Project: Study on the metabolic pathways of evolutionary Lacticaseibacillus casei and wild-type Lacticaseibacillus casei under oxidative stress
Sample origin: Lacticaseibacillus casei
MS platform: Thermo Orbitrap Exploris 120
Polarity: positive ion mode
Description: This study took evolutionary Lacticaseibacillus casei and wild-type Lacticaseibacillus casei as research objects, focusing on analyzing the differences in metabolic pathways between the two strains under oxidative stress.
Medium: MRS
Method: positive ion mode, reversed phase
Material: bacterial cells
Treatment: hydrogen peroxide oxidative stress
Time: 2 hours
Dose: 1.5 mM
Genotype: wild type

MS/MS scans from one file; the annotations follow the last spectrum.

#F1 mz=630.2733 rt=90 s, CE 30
<70.065, 196> = C4H8N+
<171.076, 214> = C7H11N2O3+
<199.108, 129> = C9H15N2O3+
<256.129, 157> = C11H18N3O4+
<274.140, 849> = C11H20N3O5+
<331.161, 173> = C13H23N4O6+
<351.166, 204> = C16H23N4O5+
<369.177, 145> = C16H25N4O6+
<426.198, 192> = C18H28N5O7+
<444.209, 999>
#F2 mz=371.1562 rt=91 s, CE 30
<70.065, 999> = C4H8N+
<84.081, 37>
<110.071, 27>
<129.102, 28>
<157.097, 107> = C7H13N2O2+
<169.061, 34>
<185.092, 86> = C8H13N2O3+
<203.103, 386> = C8H15N2O4+
<325.151, 30>
<353.147, 66>
#F3 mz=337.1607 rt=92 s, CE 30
<70.065, 213> = C4H8N+
<72.081, 342> = C4H10N+
<86.096, 250> = C5H12N+
<118.086, 999> = C5H12NO2+
<129.102, 818> = C6H13N2O+
<171.113, 643> = C8H15N2O2+
<175.108, 842> = C7H15N2O3+
<207.114, 223> = C11H15N2O2+
<217.118, 945> = C9H17N2O4+
<253.118, 719> = C12H17N2O4+
#F4 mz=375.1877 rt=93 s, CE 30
<72.081, 134> = C4H10N+
<84.081, 88> = C5H10N+
<86.096, 999> = C5H12N+
<129.102, 136> = C6H13N2O+
<147.076, 110> = C5H11N2O3+
<173.056, 199> = C6H9N2O4+
<183.113, 116> = C9H15N2O2+
<244.093, 134> = C9H14N3O5+
<245.077, 126> = C9H13N2O6+
<262.104, 388> = C9H16N3O6+
#F5 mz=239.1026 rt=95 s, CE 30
<60.044, 21>
<86.097, 28>
<129.102, 21>
<136.076, 999> = C8H10NO+ tyrosine immonium
<165.055, 605> = C9H9O3+ from *C(Cc1ccc(O)cc1)C(=O)O
<171.922, 23>
<182.081, 839> = C9H12NO3+
<193.097, 337> = C10H13N2O2+
<215.912, 25>
<239.103, 27> = C11H15N2O4+ precursor
#F6 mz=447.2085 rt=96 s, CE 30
<70.065, 90> = C4H8N+
<86.096, 999> = C5H12N+
<102.054, 115> = C4H8NO2+
<187.071, 733> = C7H11N2O4+
<205.082, 86> = C7H13N2O5+
<213.087, 103> = C9H13N2O4+
<215.139, 697> = C10H19N2O3+
<241.082, 341> = C10H13N2O5+
<243.133, 350> = C11H19N2O4+
<316.114, 85> = C12H18N3O7+
#F7 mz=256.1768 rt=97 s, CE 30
<60.056, 28>
<168.150, 17>
<169.134, 59> = C9H17N2O+
<196.145, 27>
<197.128, 783> = C10H17N2O2+
<198.132, 15>
<211.156, 14>
<214.155, 16>
<239.150, 153> = C11H19N4O2+
<256.177, 999> = C11H22N5O2+ precursor
#F8 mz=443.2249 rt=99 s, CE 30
<70.065, 999> = C4H8N+
<115.087, 118> = C5H11N2O+
<141.102, 196> = C7H13N2O+
<155.082, 129> = C7H11N2O2+
<169.097, 490> = C8H13N2O2+
<218.113, 106> = C8H16N3O4+
<226.119, 734> = C10H16N3O3+
<269.160, 241> = C12H21N4O3+
<297.156, 140> = C13H21N4O4+
<315.166, 470> = C13H23N4O5+
#F9 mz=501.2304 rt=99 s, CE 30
<70.065, 244> = C4H8N+
<127.087, 85> = C6H11N2O+
<155.082, 247> = C7H11N2O2+
<159.077, 65> = C6H11N2O3+
<187.074, 173> = C10H9N3O+•
<187.108, 999> = C8H15N2O3+
<226.119, 45> = C10H16N3O3+
<240.098, 34>
<244.129, 250> = C10H18N3O4+
<258.110, 36>
#F10 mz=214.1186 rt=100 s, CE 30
<70.065, 139> = C4H8N+
<72.081, 727> = C4H10N+
<84.044, 49> = C4H6NO+
<86.096, 74> = C5H12N+
<116.071, 999> = C5H10NO2+
<127.087, 317> = C6H11N2O+
<129.103, 60> = C6H13N2O+
<141.000, 47>
<155.081, 230> = C7H11N2O2+
<197.092, 680> = C9H13N2O3+
#F11 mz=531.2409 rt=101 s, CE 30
<70.065, 156> = C4H8N+
<127.087, 79> = C6H11N2O+
<155.081, 176> = C7H11N2O2+
<159.076, 91> = C6H11N2O3+
<187.075, 133> = C12H11O2+
<187.107, 999> = C8H15N2O3+
<244.129, 241> = C10H18N3O4+
<270.108, 45> = C11H16N3O5+
<327.129, 59>
<345.180, 57>
#F12 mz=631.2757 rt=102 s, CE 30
<70.065, 54> = C4H8N+
<166.053, 235> = C5H12NO3S+
<199.108, 170> = C9H15N2O3+
<240.135, 56> = C11H18N3O3+
<263.106, 999>
<351.167, 66> = C16H23N4O5+
<369.177, 69> = C16H25N4O6+
<374.141, 47>
<567.275, 41>
<631.274, 112> = C26H43N6O10S+ precursor
#F13 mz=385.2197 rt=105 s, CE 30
<70.065, 133> = C4H8N+
<86.060, 64> = C4H8NO+
<101.071, 50> = C4H9N2O+
<115.086, 46> = C5H11N2O+
<116.071, 106> = C5H10NO2+
<158.092, 337> = C6H12N3O2+
<175.119, 222> = C6H15N4O2+
<183.113, 115> = C9H15N2O2+
<368.191, 65>
<385.219, 999> = C16H29N6O5+ precursor
#F14 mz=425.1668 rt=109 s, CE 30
<84.044, 15>
<102.055, 16>
<115.050, 20>
<129.102, 18>
<136.076, 999> = C8H10NO+
<137.079, 19>
<148.060, 78> = C5H10NO4+
<193.097, 25>
<293.115, 15>
<311.125, 62> = C14H19N2O6+
#F15 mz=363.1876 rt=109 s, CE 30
<70.065, 249> = C4H8N+
<116.071, 574> = C5H10NO2+
<118.086, 221> = C5H12NO2+
<129.102, 519> = C6H13N2O+
<143.081, 669> = C6H11N2O2+
<161.092, 999> = C6H13N2O3+
<171.077, 335> = C7H11N2O3+
<175.107, 768> = C7H15N2O3+
<189.087, 514> = C7H13N2O4+
<228.098, 313> = C9H14N3O4+
#F16 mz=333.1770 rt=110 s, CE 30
<70.065, 144> = C4H8N+
<86.060, 81> = C4H8NO+
<86.096, 999> = C5H12N+
<118.086, 82> = C5H12NO2+
<129.102, 135> = C6H13N2O+
<131.081, 180> = C5H11N2O2+
<159.076, 123> = C6H11N2O3+
<173.128, 87> = C8H17N2O2+
<175.108, 170> = C7H15N2O3+
<267.133, 91>
#F17 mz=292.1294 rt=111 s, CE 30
<70.065, 115> = C4H8N+
<84.044, 197> = C4H6NO+
<86.096, 79> = C5H12N+
<107.049, 664> = C7H7O+
<136.076, 999> = C8H10NO+
<153.066, 104> = C7H9N2O2+
<182.082, 81> = C9H12NO3+
<202.087, 81> = C12H12NO2+
<247.108, 954> = C13H15N2O3+
<275.103, 381> = C14H15N2O4+
#F18 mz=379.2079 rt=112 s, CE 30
<70.065, 150> = C4H8N+
<72.081, 290> = C4H10N+
<150.091, 126> = C9H12NO+
<182.118, 177> = C10H16NO2+
<216.123, 192> = C10H18NO4+
<217.155, 212> = C10H21N2O3+
<295.165, 999> = C15H23N2O4+
<325.176, 300> = C16H25N2O5+
<343.187, 425> = C16H27N2O6+
<361.197, 126> = C16H29N2O7+
#F19 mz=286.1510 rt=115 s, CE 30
<70.065, 553> = C4H8N+
<72.081, 201> = C4H10N+
<86.096, 390> = C5H12N+
<112.087, 327> = C5H10N3+
<157.109, 210> = C6H13N4O+
<209.091, 235> = C10H13N2O3+
<227.102, 451> = C10H15N2O4+
<241.130, 289> = C10H17N4O3+
<258.156, 999> = C10H20N5O3+
<286.151, 947> = C11H20N5O4+ precursor
#F20 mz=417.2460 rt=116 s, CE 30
<70.065, 190> = C4H8N+
<129.102, 150> = C6H13N2O+
<157.109, 108> = C6H13N4O+
<173.056, 252> = C6H9N2O4+
<241.130, 234> = C10H17N4O3+
<286.152, 100> = C13H22N2O5+•
<287.135, 186> = C11H19N4O5+
<304.161, 521> = C11H22N5O5+
<400.219, 234> = C17H30N5O6+
<417.246, 999> = C17H33N6O6+ precursor

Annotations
F1 (630.2733): C25H40N7O12+; most likely C25H39N7O12 as [M+H]+. No structure assigned. Likely class: Polypeptides.
Candidates for C25H39N7O12 [M+H]+, with the chance of each: 0.15 CC(O)C(NC(=O)C1CCCN1C(=O)CNC(=O)C1CC(O)CN1C(=O)C(CCC(=O)O)NC(=O)CN)C(=O)NCC(=O)O (in silico); 0.85 other
F2 (371.1562): C15H23N4O7+; most likely C15H22N4O7 as [M+H]+. No structure assigned. Likely class: Polypeptides.
Candidates, with the chance of each: 0.17 O=C1CCC(C(=O)NCC(=O)N2CCCC2C(=O)NC(CO)C(=O)O)N1 as [M+H]+ (in silico); 0.03 NC(CCC(=O)O)C(=O)NCC(=O)N1CCCC1C(=O)NC(CO)C(=O)O as [M+H-H2O]+ (in silico); 0.80 other
F3 (337.1607): C13H25N2O8+; most likely C13H24N2O8 as [M+H]+. No structure assigned. Likely class: Carboxylic acids and derivatives.
Candidates for C13H24N2O8 [M+H]+, with the chance of each: 0.08 CC(C)C(NC(=O)CNC1OC(CO)C(O)C(O)C1O)C(=O)O (in silico); 0.03 CC(C)C(NC(=O)CNC(C=O)C(O)C(O)C(O)CO)C(=O)O (in silico); 0.03 CC(C)C(NC(=O)CNC1C(O)OC(CO)C(O)C1O)C(=O)O (in silico); 0.86 other
F4 (375.1877): C15H27N4O7+; most likely C15H26N4O7 as [M+H]+. No structure assigned.
F5 (239.1026): Gly-Tyr, C11H14N2O4, [M+H]+, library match (level 2). SMILES NCC(O)=NC(Cc1ccc(O)cc1)C(=O)O A positional isomer or stereoisomer could give the same spectrum. (Organic acids and derivatives > Carboxylic acids and derivatives)
F6 (447.2085): C18H31N4O9+; most likely C18H30N4O9 as [M+H]+. No structure assigned. Likely class: Polypeptides.
Candidates for C18H30N4O9 [M+H]+, with the chance of each: 0.11 CCC(C)C(N)C(=O)NC(CCC(=O)O)C(=O)NC(CCC(=O)O)C(=O)NCC(=O)O (in silico); 0.04 CC(C)CC(N)C(=O)NC(CCC(=O)O)C(=O)NC(CCC(=O)O)C(=O)NCC(=O)O (in silico); 0.85 other
F7 (256.1768): C11H22N5O2+; most likely C11H21N5O2 as [M+H]+. No structure assigned. Likely class: Carboxylic acids and derivatives.
Candidates for C11H21N5O2 [M+H]+, with the chance of each: 0.18 CC(C)C1NC(=O)C(CCCNC(=N)N)NC1=O (in silico); 0.82 other
F8 (443.2249): C18H31N6O7+; most likely C18H30N6O7 as [M+H]+. No structure assigned. Likely class: Polypeptides.
Candidates for C18H30N6O7 [M+H]+, with the chance of each: 0.13 CC(N)C(=O)NCC(=O)N1CCCC1C(=O)NC(C)C(=O)NCC(=O)NC(C)C(=O)O (in silico); 0.87 other
F9 (501.2304): Ion formula C20H33N6O9+; adduct and structure open. Likely class: Polypeptides.
F10 (214.1186): C9H16N3O3+; most likely C9H15N3O3 as [M+H]+. No structure assigned. Likely class: Carboxylic acids and derivatives.
Candidates for C9H15N3O3 [M+H]+, with the chance of each: 0.12 2-[(2S,5S)-3,6-dioxo-5-propan-2-ylpiperazin-2-yl]acetamide, CC(C)C1NC(=O)C(CC(N)=O)NC1=O (in silico); 0.88 other
F11 (531.2409): C21H35N6O10+; most likely C21H34N6O10 as [M+H]+. No structure assigned. Likely class: Polypeptides.
F12 (631.2757): C26H43N6O10S+; most likely C26H42N6O10S as [M+H]+. No structure assigned. Likely class: Polypeptides.
Candidates for C26H42N6O10S [M+H]+, with the chance of each: 0.23 CS(=O)CCC(NC(=O)C1CCCN1C(=O)C(CCC(=O)O)NC(=O)C(CCCCN)NC(=O)C1CCC(=O)N1)C(=O)O (in silico); 0.77 other
F13 (385.2197): C16H29N6O5+; most likely C16H28N6O5 as [M+H]+. No structure assigned. Likely class: Polypeptides.
Candidates, with the chance of each: 0.44 PyroGlu-Val-Arg, CC(C)C(NC(=O)C1CCC(=O)N1)C(=O)NC(CCCN=C(N)N)C(=O)O as [M+H]+; 0.13 glutamylvalylarginine, CC(C)C(NC(=O)C(N)CCC(=O)O)C(=O)NC(CCCN=C(N)N)C(=O)O as [M+H-H2O]+; 0.43 other
F14 (425.1668): C18H25N4O8+; most likely C18H24N4O8 as [M+H]+. No structure assigned. Likely class: Polypeptides.
Candidates for C18H24N4O8 [M+H]+, with the chance of each: 0.20 NCC(=O)NCC(=O)NC(Cc1ccc(O)cc1)C(=O)NC(CCC(=O)O)C(=O)O (in silico); 0.80 other
F15 (363.1876): C14H27N4O7+; most likely C14H26N4O7 as [M+H]+. No structure assigned. Likely class: Polypeptides.
Candidates for C14H26N4O7 [M+H]+, with the chance of each: 0.12 CC(C)C(NC(=O)CNC(=O)C(NC(=O)C(N)CO)C(C)O)C(=O)O (in silico); 0.88 other
F16 (333.1770): C13H25N4O6+; most likely C13H24N4O6 as [M+H]+. No structure assigned.
F17 (292.1294): Ion formula C14H18N3O4+; adduct and structure open. Likely class: Carboxylic acids and derivatives.
Candidates for C14H17N3O4 [M+H]+, with the chance of each: 0.12 NC(=O)CCC1NC(=O)C(Cc2ccc(O)cc2)NC1=O (in silico); 0.88 other
F18 (379.2079): C16H31N2O8+; most likely C16H30N2O8 as [M+H]+. No structure assigned. Likely class: Carboxylic acids and derivatives.
Candidates for C16H30N2O8 [M+H]+, with the chance of each: 0.15 CC(C)C(NC(=O)C(NCC(=O)C(O)C(O)C(O)CO)C(C)C)C(=O)O (in silico); 0.04 CC(C)C(NC(=O)C(NCC1(O)OCC(O)C(O)C1O)C(C)C)C(=O)O (in silico); 0.81 other
F19 (286.1510): Ion formula C11H20N5O4+; adduct and structure open. Likely class: Carboxylic acids and derivatives.
F20 (417.2460): C17H33N6O6+; most likely C17H32N6O6 as [M+H]+. No structure assigned.
